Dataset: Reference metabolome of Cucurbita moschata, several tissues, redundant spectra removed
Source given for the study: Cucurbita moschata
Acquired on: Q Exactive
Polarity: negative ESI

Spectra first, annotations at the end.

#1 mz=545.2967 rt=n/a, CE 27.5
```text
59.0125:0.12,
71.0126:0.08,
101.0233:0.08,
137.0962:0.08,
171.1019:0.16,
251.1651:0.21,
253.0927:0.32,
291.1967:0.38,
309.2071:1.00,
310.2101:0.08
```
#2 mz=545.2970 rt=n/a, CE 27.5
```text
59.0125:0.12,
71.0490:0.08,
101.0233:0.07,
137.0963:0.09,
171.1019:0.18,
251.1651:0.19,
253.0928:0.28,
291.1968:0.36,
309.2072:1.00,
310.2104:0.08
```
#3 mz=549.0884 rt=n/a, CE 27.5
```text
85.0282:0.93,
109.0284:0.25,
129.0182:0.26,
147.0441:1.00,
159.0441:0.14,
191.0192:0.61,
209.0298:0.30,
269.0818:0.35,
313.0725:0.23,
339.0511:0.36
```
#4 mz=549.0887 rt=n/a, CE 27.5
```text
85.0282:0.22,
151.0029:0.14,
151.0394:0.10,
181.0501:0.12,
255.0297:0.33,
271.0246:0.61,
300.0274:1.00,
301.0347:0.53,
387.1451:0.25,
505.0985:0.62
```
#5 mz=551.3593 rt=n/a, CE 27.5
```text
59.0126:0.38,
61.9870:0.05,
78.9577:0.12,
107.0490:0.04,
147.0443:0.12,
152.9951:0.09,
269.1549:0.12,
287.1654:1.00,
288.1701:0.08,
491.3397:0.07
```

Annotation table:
1 (545.2967): Composition C27H45O11-; not identified further.
Peaks:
  309.2071 C18H29O4-
  291.1967 C18H27O3-
  253.0927 C9H17O8-
  251.1651 C15H23O3-
2 (545.2970): Composition C27H45O11-; not identified further.
Peaks:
  309.2072 C18H29O4-
  291.1968 C18H27O3-
  253.0928 C9H17O8-
  251.1651 C15H23O3-
3 (549.0884): Formula only (level 4): C24H13F3N8O5, [M-H]-.
Peaks:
  339.0511 C17H6F3N4O-
  191.0192 C5H2F3N4O-
  129.0182 C3H3N3O3-•
  109.0284 C4H3N3O-•
4 (549.0887): C24H21O15-; most likely C24H22O15 as [M-H]-. No structure assigned. Likely class: Flavonoids.
Candidates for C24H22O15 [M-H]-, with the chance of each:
  30% Quercetin 3-O-malonylglucoside, O=C(O)CC(=O)OCC1OC(Oc2c(-c3ccc(O)c(O)c3)oc3cc(O)cc(O)c3c2=O)C(O)C(O)C1O
  8% O=C(O)CC(=O)OC1C(Oc2c(-c3ccc(O)c(O)c3)oc3cc(O)cc(O)c3c2=O)OC(CO)C(O)C1O
  6% O=C(O)CC(=O)OC1C(O)C(CO)OC(Oc2c(-c3ccc(O)c(O)c3)oc3cc(O)cc(O)c3c2=O)C1O
  56% none of these
Peaks:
  300.0274 C15H8O7-•
5 (551.3593): Composition C31H51O8-; not identified further.
Peaks:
  491.3397 C29H47O6- loss of C2H4O2
  287.1654 C18H23O3-
  269.1549 C18H21O2-
